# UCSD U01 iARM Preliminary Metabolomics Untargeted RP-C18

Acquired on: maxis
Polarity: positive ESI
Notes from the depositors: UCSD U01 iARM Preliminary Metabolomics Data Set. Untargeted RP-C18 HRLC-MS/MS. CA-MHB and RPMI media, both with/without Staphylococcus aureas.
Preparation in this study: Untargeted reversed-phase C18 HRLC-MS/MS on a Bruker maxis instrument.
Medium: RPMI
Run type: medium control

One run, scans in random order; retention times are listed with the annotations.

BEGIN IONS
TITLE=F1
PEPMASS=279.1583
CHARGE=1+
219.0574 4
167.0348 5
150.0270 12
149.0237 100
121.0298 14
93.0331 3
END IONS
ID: Likely formula C16H22O4 ([M+H]+, ion C16H23O4+). Class: Benzene and substituted derivatives. Elutes at 7.8 min.
Fragment ions: 167.0348 C8H7O4+; 149.0237 C8H5O3+; 121.0298 C7H5O2+
Ranked candidates for C16H22O4 [M+H]+: 10% Octyl hydrogen phthalate, CCCCCCCCOC(=O)c1ccccc1C(=O)O; 7% Diisobutyl phthalate, CC(C)COC(=O)c1ccccc1C(=O)OCC(C)C; 5% Dibutyl phthalate, CCCCOC(=O)c1ccccc1C(=O)OCCCC; 3% Butyl isobutyl phthalate, CCCCOC(=O)c1ccccc1C(=O)OCC(C)C; 75% something else

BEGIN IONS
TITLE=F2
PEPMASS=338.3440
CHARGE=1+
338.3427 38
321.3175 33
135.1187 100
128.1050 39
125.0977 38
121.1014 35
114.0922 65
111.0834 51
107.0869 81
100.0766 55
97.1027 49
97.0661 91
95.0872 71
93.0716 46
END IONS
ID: [M+H]+ of FA 22:1 amide, C22H43NO. Elutes at 9.1 min.
Fragment ions: 338.3427 precursor; 321.3175 C22H41O+ (NH3 lost); 135.1187 C10H15+; 125.0977 C8H13O+; 121.1014 C9H13+; 114.0922 C6H12NO+; 107.0869 C8H11+; 100.0766 C5H10NO+; 97.1027 C7H13+; 97.0661 C6H9O+; 95.0872 C7H11+; 93.0716 C7H9+

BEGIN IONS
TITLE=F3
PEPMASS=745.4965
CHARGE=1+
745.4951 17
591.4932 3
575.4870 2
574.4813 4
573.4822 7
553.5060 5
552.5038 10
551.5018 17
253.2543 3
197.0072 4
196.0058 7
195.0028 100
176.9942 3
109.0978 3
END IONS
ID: Likely formula C38H75O10P ([M+Na]+, ion C38H75NaO10P+). Class: Glycerophospholipids. Elutes at 8.3 min.
Fragment ions: 745.4951 precursor; 195.0028 C3H9NaO6P+

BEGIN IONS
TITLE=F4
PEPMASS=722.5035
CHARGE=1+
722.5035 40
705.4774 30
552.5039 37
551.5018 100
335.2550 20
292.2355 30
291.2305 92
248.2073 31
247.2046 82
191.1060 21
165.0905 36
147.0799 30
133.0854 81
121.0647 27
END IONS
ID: The ion is C37H72NO12+. Elutes at 7.9 min.
Fragment ions: 722.5035 precursor; 705.4774 C37H69O12+ (NH3 lost); 551.5018 C35H67O4+; 291.2305 C19H31O2+; 247.2046 C17H27O+; 191.1060 C12H15O2+; 165.0905 C10H13O2+; 147.0799 C10H11O+; 133.0854 C6H13O3+; 121.0647 C8H9O+

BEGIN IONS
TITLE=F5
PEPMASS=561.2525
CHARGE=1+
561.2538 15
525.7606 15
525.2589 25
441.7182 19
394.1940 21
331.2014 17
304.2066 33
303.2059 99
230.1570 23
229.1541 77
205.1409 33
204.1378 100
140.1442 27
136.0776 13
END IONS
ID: C33H35F2N2O4+ fits the precursor and fragments; [M+H]+ of C33H34F2N2O4. Structure not assigned. Elutes at 5.9 min.
Fragment ions: 561.2538 precursor; 140.1442 C9H18N+

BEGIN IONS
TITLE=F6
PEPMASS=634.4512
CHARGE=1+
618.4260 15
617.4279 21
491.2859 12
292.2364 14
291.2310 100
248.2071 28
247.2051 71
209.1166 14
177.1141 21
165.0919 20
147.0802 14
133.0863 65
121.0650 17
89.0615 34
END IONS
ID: C33H60O10, [M+NH4]+: Nonoxynol-9 or an isomer (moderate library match). CCCCCCCCCc1ccc(OCCOCCOCCOCCOCCOCCOCCOCCOCCO)cc1. Elutes at 7.9 min.
Fragment ions: 617.4279 C33H61O10+ (NH3 lost); 491.2859 C24H43O10+; 291.2310 C19H31O2+; 247.2051 C17H27O+; 209.1166 C12H17O3+; 177.1141 C8H17O4+; 165.0919 C10H13O2+; 147.0802 C10H11O+; 133.0863 C6H13O3+; 121.0650 C8H9O+; 89.0615 C4H9O2+

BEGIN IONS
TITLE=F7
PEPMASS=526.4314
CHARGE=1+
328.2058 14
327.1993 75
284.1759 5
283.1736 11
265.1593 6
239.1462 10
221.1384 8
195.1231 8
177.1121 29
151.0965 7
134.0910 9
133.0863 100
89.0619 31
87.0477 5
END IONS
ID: Likely formula C27H56O8 ([M+NH4]+, ion C27H60NO8+). Class: Organooxygen compounds. Elutes at 8.2 min.
Fragment ions: 327.1993 C14H31O8+; 195.1231 C8H19O5+; 151.0965 C6H15O4+
Ranked candidates for C27H56O8 [M+NH4]+: 19% CCCCCCCCCCCCCOCCOCCOCCOCCOCCOCCOCCO; 10% CCCCCCCCCCCC(C)OCCOCCOCCOCCOCCOCCOCCO (in silico); 71% something else

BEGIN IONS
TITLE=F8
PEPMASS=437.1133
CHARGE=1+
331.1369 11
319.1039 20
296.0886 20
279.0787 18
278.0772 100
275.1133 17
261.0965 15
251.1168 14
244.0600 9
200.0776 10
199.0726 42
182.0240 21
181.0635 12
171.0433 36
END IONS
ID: The ion is C21H22N2NaO5S+. Elutes at 6.3 min.
Fragment ions: 296.0886 C15H15NNaO4+; 261.0965 C15H17O2S+

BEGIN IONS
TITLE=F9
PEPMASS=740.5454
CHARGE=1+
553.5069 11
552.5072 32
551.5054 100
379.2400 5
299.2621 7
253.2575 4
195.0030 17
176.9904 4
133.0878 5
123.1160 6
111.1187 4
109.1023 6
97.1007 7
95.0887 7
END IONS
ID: Fragments are those of a phosphatidylglycerol (or its isomer BMP). Mass fits PG 32:0, C38H75O10P, as [M+NH4]+. Sum composition; the individual chains are not resolved. Elutes at 8.8 min.
Fragment ions: 551.5054 C35H67O4+; 123.1160 C9H15+; 109.1023 C8H13+; 97.1007 C7H13+

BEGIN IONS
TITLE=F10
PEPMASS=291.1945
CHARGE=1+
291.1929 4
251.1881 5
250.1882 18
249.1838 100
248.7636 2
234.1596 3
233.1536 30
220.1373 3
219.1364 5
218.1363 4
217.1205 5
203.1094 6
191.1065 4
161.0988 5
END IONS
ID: The ion is C18H27O3+. Elutes at 7.4 min.
Fragment ions: 249.1838 C16H25O2+ (C2H2O lost); 233.1536 C15H21O2+ (C3H6O lost); 219.1364 C14H19O2+ (C4H8O lost); 203.1094 C13H15O2+ (C5H12O lost)
Ranked candidates: 8% COC(=O)CC(O)c1cc(C(C)(C)C)c(O)c(C(C)(C)C)c1 as [M+H-H2O]+; 5% 1-(3,5-ditert-butyl-4-hydroxyphenyl)butane-1,3-dione, CC(=O)CC(=O)c1cc(C(C)(C)C)c(O)c(C(C)(C)C)c1 as [M+H]+; 87% something else

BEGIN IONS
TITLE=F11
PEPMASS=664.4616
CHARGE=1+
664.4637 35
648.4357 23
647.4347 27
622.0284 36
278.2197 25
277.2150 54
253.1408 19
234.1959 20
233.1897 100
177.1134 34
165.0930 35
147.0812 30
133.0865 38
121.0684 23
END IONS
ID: The ion is C34H66NO11+. Elutes at 7.7 min.
Fragment ions: 664.4637 precursor; 648.4357 C33H62NO11+ (CH4 lost); 647.4347 C34H63O11+ (NH3 lost); 277.2150 C18H29O2+; 233.1897 C16H25O+; 177.1134 C8H17O4+; 165.0930 C10H13O2+; 147.0812 C10H11O+; 133.0865 C6H13O3+

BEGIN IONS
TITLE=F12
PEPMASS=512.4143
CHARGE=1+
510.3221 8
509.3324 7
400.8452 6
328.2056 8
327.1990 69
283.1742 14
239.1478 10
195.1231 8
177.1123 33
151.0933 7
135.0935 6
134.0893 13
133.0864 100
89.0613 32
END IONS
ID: Likely formula C26H54O8 ([M+NH4]+, ion C26H58NO8+). Class: Organooxygen compounds. Elutes at 8.0 min.
Fragment ions: 327.1990 C14H31O8+; 283.1742 C12H27O7+; 239.1478 C10H23O6+; 195.1231 C8H19O5+; 177.1123 C8H17O4+; 133.0864 C6H13O3+; 89.0613 C4H9O2+
Ranked candidates for C26H54O8 [M+NH4]+: 38% Dodecylheptaglycol, CCCCCCCCCCCCOCCOCCOCCOCCOCCOCCOCCO; 4% CCCCCCCCCCC(C)OCCOCCOCCOCCOCCOCCOCCO (in silico); 4% CCCCCCCC(CCCC)OCCOCCOCCOCCOCCOCCOCCO; 54% something else

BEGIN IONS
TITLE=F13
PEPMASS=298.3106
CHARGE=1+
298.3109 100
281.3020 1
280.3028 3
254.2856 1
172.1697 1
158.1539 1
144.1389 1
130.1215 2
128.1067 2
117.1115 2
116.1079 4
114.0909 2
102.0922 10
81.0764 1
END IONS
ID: The ion is C19H40NO+. Elutes at 8.8 min.
Fragment ions: 298.3109 precursor; 280.3028 C19H38N+ (H2O lost); 254.2856 C17H36N+ (C2H4O lost); 172.1697 C10H22NO+; 158.1539 C9H20NO+; 144.1389 C8H18NO+; 130.1215 C7H16NO+; 128.1067 C7H14NO+; 116.1079 C6H14NO+; 114.0909 C6H12NO+; 102.0922 C5H12NO+
Ranked candidates for C19H39NO [M+H]+: 39% N,N-dimethylheptadecanamide, CCCCCCCCCCCCCCCCC(=O)N(C)C; 61% something else

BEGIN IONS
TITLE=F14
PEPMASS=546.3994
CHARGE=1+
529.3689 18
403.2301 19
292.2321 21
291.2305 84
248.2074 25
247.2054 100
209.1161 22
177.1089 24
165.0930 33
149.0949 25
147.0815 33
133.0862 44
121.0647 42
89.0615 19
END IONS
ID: Likely formula C29H52O8 ([M+NH4]+, ion C29H56NO8+). Elutes at 7.9 min.
Fragment ions: 403.2301 C20H35O8+; 291.2305 C19H31O2+; 247.2054 C17H27O+; 209.1161 C12H17O3+; 165.0930 C10H13O2+; 149.0949 C10H13O+; 147.0815 C10H11O+; 121.0647 C8H9O+
Ranked candidates for C29H52O8 [M+NH4]+: 20% CCCCCCCCCc1ccc(OCCOCCOCCOCCOCCOCCOCCO)cc1; 17% CCCCCCC(C)(C)c1ccc(OCCOCCOCCOCCOCCOCCOCCO)cc1; 63% something else
